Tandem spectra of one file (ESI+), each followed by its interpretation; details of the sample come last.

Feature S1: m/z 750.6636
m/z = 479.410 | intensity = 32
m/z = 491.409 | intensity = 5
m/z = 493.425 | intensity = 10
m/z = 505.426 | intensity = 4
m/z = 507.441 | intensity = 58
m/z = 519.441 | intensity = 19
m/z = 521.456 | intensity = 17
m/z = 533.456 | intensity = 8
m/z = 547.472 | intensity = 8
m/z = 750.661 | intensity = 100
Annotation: [M+NH4]+ of TG 43:2, C46H84O6 (rule-based lipid annotation). tR 564 s.
Peak formulas, by exact mass: m/z 479.410 C30H55O4+ | m/z 491.409 C31H55O4+ | m/z 493.425 C31H57O4+ | m/z 505.426 C32H57O4+ | m/z 507.441 C32H59O4+ | m/z 519.441 C33H59O4+ | m/z 521.456 C33H61O4+ | m/z 533.456 C34H61O4+ | m/z 547.472 C35H63O4+ | m/z 750.661 C46H88NO6+ precursor

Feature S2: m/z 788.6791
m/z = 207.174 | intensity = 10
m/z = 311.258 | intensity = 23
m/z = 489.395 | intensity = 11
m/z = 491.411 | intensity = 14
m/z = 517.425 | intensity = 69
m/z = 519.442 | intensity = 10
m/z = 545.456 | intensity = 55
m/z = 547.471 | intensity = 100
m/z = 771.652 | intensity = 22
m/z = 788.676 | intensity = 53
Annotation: Level 3: TG 46:4 | C49H86O6 | [M+NH4]+. Only the total of carbons and double bonds is known. tR 566 s.
Peak formulas, by exact mass: m/z 207.174 C14H23O+ | m/z 311.258 C19H35O3+ | m/z 489.395 C31H53O4+ | m/z 491.411 C31H55O4+ | m/z 517.425 C33H57O4+ | m/z 519.442 C33H59O4+ | m/z 545.456 C35H61O4+ | m/z 547.471 C35H63O4+ | m/z 771.652 C49H87O6+ (loss of NH3) | m/z 788.676 C49H90NO6+ precursor

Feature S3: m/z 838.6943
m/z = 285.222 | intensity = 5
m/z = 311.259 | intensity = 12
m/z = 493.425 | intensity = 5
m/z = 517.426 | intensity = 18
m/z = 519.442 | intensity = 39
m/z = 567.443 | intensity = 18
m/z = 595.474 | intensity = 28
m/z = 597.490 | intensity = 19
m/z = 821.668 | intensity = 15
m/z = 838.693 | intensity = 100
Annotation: triacylglycerol; TG 50:7; C53H88O6; [M+NH4]+. Sum composition; the individual chains are not resolved. tR 566 s.
Peak formulas, by exact mass: m/z 285.222 C20H29O+ | m/z 311.259 C19H35O3+ | m/z 493.425 C31H57O4+ | m/z 517.426 C33H57O4+ | m/z 519.442 C33H59O4+ | m/z 567.443 C37H59O4+ | m/z 595.474 C39H63O4+ | m/z 597.490 C39H65O4+ | m/z 821.668 C53H89O6+ (loss of NH3) | m/z 838.693 C53H92NO6+ precursor

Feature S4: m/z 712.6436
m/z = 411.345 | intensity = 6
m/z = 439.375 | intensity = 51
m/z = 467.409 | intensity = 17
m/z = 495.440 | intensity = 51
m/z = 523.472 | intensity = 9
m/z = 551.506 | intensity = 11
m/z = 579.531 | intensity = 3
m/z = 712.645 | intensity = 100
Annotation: [M+NH4]+ of TG 40:0, C43H82O6 (rule-based lipid annotation). tR 568 s.
Peak formulas, by exact mass: m/z 411.345 C25H47O4+ | m/z 439.375 C27H51O4+ | m/z 467.409 C29H55O4+ | m/z 495.440 C31H59O4+ | m/z 523.472 C33H63O4+ | m/z 551.506 C35H67O4+ | m/z 579.531 C37H71O4+ | m/z 712.645 C43H86NO6+ precursor

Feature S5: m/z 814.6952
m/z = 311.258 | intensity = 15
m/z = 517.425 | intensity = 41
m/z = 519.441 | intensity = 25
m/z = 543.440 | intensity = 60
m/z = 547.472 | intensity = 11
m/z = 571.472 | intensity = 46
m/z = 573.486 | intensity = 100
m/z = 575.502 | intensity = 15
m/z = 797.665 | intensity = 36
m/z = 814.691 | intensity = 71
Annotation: triacylglycerol; TG 48:5; C51H88O6; [M+NH4]+. tR 569 s.
Peak formulas, by exact mass: m/z 311.258 C19H35O3+ | m/z 517.425 C33H57O4+ | m/z 519.441 C33H59O4+ | m/z 543.440 C35H59O4+ | m/z 547.472 C35H63O4+ | m/z 571.472 C37H63O4+ | m/z 573.486 C37H65O4+ | m/z 575.502 C37H67O4+ | m/z 797.665 C51H89O6+ (loss of NH3) | m/z 814.691 C51H92NO6+ precursor

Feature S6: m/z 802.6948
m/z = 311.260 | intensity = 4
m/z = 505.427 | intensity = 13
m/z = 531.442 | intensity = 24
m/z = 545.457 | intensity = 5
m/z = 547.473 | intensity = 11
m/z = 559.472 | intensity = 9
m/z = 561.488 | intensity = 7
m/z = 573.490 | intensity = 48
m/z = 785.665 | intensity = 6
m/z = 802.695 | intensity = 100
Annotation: triacylglycerol; TG 47:4; C50H88O6; [M+NH4]+. tR 571 s.
Peak formulas, by exact mass: m/z 505.427 C32H57O4+ | m/z 531.442 C34H59O4+ | m/z 545.457 C35H61O4+ | m/z 547.473 C35H63O4+ | m/z 559.472 C36H63O4+ | m/z 561.488 C36H65O4+ | m/z 573.490 C37H65O4+ | m/z 785.665 C50H89O6+ (loss of NH3) | m/z 802.695 C50H92NO6+ precursor

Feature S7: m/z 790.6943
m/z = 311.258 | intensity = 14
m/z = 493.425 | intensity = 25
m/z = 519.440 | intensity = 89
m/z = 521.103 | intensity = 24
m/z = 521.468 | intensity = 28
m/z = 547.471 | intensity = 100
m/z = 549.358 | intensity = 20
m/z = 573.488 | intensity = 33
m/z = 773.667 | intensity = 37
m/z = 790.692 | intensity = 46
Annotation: [M+NH4]+ of TG 46:3, C49H88O6 (rule-based lipid annotation). tR 573 s.
Peak formulas, by exact mass: m/z 311.258 C19H35O3+ | m/z 493.425 C31H57O4+ | m/z 519.440 C33H59O4+ | m/z 547.471 C35H63O4+ | m/z 573.488 C37H65O4+ | m/z 773.667 C49H89O6+ (loss of NH3) | m/z 790.692 C49H92NO6+ precursor

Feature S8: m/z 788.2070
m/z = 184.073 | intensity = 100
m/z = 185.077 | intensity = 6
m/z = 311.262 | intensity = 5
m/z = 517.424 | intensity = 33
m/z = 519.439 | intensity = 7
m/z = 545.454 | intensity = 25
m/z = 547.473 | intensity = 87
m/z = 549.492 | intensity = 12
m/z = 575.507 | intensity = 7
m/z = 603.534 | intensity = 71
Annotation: No confident match or formula. tR 578 s.

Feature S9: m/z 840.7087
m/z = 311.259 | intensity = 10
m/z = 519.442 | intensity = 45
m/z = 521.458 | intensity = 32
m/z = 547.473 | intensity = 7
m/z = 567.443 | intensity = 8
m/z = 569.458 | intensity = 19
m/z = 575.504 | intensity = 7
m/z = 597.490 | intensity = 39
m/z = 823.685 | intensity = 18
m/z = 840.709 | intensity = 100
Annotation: Lipid: TG 50:6 (C53H90O6, [M+NH4]+). tR 580 s.
Peak formulas, by exact mass: m/z 311.259 C19H35O3+ | m/z 519.442 C33H59O4+ | m/z 521.458 C33H61O4+ | m/z 547.473 C35H63O4+ | m/z 567.443 C37H59O4+ | m/z 569.458 C37H61O4+ | m/z 575.504 C37H67O4+ | m/z 597.490 C39H65O4+ | m/z 823.685 C53H91O6+ (loss of NH3) | m/z 840.709 C53H94NO6+ precursor

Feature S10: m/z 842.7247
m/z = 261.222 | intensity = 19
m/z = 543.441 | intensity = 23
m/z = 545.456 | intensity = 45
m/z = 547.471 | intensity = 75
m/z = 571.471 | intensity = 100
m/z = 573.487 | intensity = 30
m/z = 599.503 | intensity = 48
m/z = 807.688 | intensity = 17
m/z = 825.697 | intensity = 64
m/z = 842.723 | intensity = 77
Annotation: [M+NH4]+ of TG 50:5, C53H92O6 (rule-based lipid annotation). Only the total of carbons and double bonds is known. tR 583 s.
Peak formulas, by exact mass: m/z 261.222 C18H29O+ | m/z 543.441 C35H59O4+ | m/z 545.456 C35H61O4+ | m/z 547.471 C35H63O4+ | m/z 571.471 C37H63O4+ | m/z 573.487 C37H65O4+ | m/z 599.503 C39H67O4+ | m/z 807.688 C53H91O5+ (loss of H2O + NH3) | m/z 825.697 C53H93O6+ (loss of NH3) | m/z 842.723 C53H96NO6+ precursor

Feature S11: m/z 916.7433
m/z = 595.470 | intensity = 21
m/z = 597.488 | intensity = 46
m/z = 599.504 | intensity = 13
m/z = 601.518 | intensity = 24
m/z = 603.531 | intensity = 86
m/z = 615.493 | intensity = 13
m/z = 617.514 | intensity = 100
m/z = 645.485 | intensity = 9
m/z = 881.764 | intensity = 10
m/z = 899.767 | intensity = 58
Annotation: triacylglycerol; TG 56:10; C59H94O6; [M+NH4]+. tR 585 s.
Peak formulas, by exact mass: m/z 595.470 C39H63O4+ | m/z 597.488 C39H65O4+ | m/z 599.504 C39H67O4+ | m/z 601.518 C39H69O4+ | m/z 603.531 C39H71O4+ | m/z 615.493 C39H67O5+ | m/z 617.514 C39H69O5+ | m/z 645.485 C43H65O4+

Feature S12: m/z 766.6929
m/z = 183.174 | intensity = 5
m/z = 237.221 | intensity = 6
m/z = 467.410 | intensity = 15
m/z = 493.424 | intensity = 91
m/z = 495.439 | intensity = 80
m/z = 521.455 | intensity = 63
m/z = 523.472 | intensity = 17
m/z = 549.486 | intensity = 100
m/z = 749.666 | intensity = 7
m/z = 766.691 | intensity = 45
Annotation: triacylglycerol; TG 44:1; C47H88O6; [M+NH4]+. tR 586 s.
Peak formulas, by exact mass: m/z 183.174 C12H23O+ | m/z 237.221 C16H29O+ | m/z 467.410 C29H55O4+ | m/z 493.424 C31H57O4+ | m/z 495.439 C31H59O4+ | m/z 521.455 C33H61O4+ | m/z 523.472 C33H63O4+ | m/z 549.486 C35H65O4+ | m/z 749.666 C47H89O6+ (loss of NH3) | m/z 766.691 C47H92NO6+ precursor

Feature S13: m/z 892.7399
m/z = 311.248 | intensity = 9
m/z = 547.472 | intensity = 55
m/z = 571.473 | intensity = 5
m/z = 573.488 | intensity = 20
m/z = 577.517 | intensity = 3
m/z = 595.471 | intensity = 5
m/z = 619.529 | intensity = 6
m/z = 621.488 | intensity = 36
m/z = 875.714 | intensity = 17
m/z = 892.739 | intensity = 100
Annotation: Lipid: TG 54:8 (C57H94O6, [M+NH4]+). tR 587 s.
Peak formulas, by exact mass: m/z 547.472 C35H63O4+ | m/z 571.473 C37H63O4+ | m/z 573.488 C37H65O4+ | m/z 577.517 C37H69O4+ | m/z 595.471 C39H63O4+ | m/z 619.529 C39H71O5+ | m/z 621.488 C41H65O4+ | m/z 875.714 C57H95O6+ (loss of NH3) | m/z 892.739 C57H98NO6+ precursor

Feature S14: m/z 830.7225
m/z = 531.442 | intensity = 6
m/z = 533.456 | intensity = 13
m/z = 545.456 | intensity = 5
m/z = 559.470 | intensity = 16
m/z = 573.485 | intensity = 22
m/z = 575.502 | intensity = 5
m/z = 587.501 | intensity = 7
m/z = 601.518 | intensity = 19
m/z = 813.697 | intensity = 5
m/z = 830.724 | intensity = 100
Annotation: Level 3: TG 49:4 | C52H92O6 | [M+NH4]+. Only the total of carbons and double bonds is known. tR 589 s.
Peak formulas, by exact mass: m/z 531.442 C34H59O4+ | m/z 533.456 C34H61O4+ | m/z 545.456 C35H61O4+ | m/z 559.470 C36H63O4+ | m/z 573.485 C37H65O4+ | m/z 575.502 C37H67O4+ | m/z 587.501 C38H67O4+ | m/z 601.518 C39H69O4+ | m/z 813.697 C52H93O6+ (loss of NH3) | m/z 830.724 C52H96NO6+ precursor

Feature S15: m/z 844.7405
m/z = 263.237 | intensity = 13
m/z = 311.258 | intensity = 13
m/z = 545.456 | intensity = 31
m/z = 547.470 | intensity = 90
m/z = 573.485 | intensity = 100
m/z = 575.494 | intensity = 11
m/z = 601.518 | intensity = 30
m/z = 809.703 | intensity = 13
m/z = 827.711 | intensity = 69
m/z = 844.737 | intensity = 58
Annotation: Lipid: TG 50:4 (C53H94O6, [M+NH4]+). tR 594 s.
Peak formulas, by exact mass: m/z 263.237 C18H31O+ | m/z 311.258 C19H35O3+ | m/z 545.456 C35H61O4+ | m/z 547.470 C35H63O4+ | m/z 573.485 C37H65O4+ | m/z 575.494 C36H65NO4+• | m/z 601.518 C39H69O4+ | m/z 809.703 C53H93O5+ (loss of H2O + NH3) | m/z 827.711 C53H95O6+ (loss of NH3) | m/z 844.737 C53H98NO6+ precursor

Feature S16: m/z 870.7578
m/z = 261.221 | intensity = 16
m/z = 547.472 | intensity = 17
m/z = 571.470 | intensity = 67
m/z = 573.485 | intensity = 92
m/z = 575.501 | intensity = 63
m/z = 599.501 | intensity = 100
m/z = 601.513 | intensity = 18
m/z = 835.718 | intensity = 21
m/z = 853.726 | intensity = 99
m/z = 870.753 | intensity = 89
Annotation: triacylglycerol; TG 52:5; C55H96O6; [M+NH4]+. tR 599 s.
Peak formulas, by exact mass: m/z 261.221 C18H29O+ | m/z 547.472 C35H63O4+ | m/z 571.470 C37H63O4+ | m/z 573.485 C37H65O4+ | m/z 575.501 C37H67O4+ | m/z 599.501 C39H67O4+ | m/z 835.718 C55H95O5+ (loss of H2O + NH3) | m/z 853.726 C55H97O6+ (loss of NH3) | m/z 870.753 C55H100NO6+ precursor

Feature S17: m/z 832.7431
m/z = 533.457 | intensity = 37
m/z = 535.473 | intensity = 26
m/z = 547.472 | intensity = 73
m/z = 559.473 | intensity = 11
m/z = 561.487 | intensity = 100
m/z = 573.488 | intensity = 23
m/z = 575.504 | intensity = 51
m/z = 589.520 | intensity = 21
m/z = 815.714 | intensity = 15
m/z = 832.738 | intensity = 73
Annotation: Lipid: TG 49:3 (C52H94O6, [M+NH4]+). tR 601 s.
Peak formulas, by exact mass: m/z 533.457 C34H61O4+ | m/z 535.473 C34H63O4+ | m/z 547.472 C35H63O4+ | m/z 559.473 C36H63O4+ | m/z 561.487 C36H65O4+ | m/z 573.488 C37H65O4+ | m/z 575.504 C37H67O4+ | m/z 589.520 C38H69O4+ | m/z 815.714 C52H95O6+ (loss of NH3) | m/z 832.738 C52H98NO6+ precursor

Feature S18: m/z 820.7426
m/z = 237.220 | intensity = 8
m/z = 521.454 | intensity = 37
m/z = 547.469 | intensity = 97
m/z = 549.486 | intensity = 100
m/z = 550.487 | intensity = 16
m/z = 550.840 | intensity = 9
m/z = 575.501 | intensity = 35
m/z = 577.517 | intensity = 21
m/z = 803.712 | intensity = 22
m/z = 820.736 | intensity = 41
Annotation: Level 3: TG 48:2 | C51H94O6 | [M+NH4]+. tR 604 s.
Peak formulas, by exact mass: m/z 237.220 C16H29O+ | m/z 521.454 C33H61O4+ | m/z 547.469 C35H63O4+ | m/z 549.486 C35H65O4+ | m/z 575.501 C37H67O4+ | m/z 577.517 C37H69O4+ | m/z 803.712 C51H95O6+ (loss of NH3) | m/z 820.736 C51H98NO6+ precursor

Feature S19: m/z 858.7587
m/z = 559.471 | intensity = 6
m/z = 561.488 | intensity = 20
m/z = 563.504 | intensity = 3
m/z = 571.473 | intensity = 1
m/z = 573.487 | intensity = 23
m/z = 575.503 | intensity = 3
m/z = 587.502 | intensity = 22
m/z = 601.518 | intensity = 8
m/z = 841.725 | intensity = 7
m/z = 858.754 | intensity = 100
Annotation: Level 3: TG 51:4 | C54H96O6 | [M+NH4]+. tR 604 s.
Peak formulas, by exact mass: m/z 559.471 C36H63O4+ | m/z 561.488 C36H65O4+ | m/z 563.504 C36H67O4+ | m/z 571.473 C37H63O4+ | m/z 573.487 C37H65O4+ | m/z 575.503 C37H67O4+ | m/z 587.502 C38H67O4+ | m/z 601.518 C39H69O4+ | m/z 841.725 C54H97O6+ (loss of NH3) | m/z 858.754 C54H100NO6+ precursor

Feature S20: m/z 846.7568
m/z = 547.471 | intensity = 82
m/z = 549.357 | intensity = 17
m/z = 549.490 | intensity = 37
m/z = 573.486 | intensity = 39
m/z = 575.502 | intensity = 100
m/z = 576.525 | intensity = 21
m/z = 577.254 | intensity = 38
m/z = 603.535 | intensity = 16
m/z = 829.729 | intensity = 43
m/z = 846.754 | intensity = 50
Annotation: Lipid: TG 50:3 (C53H96O6, [M+NH4]+). tR 606 s.
Peak formulas, by exact mass: m/z 547.471 C35H63O4+ | m/z 549.490 C35H65O4+ | m/z 573.486 C37H65O4+ | m/z 575.502 C37H67O4+ | m/z 603.535 C39H71O4+ | m/z 829.729 C53H97O6+ (loss of NH3) | m/z 846.754 C53H100NO6+ precursor

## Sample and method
Sample origin: Aedes albopictus
Treatment: long day photoperiod (16h light:8h dark), non-diapause
Time: 11 days post-oviposition
Method: QTOF positive mode
Material: eggs
Data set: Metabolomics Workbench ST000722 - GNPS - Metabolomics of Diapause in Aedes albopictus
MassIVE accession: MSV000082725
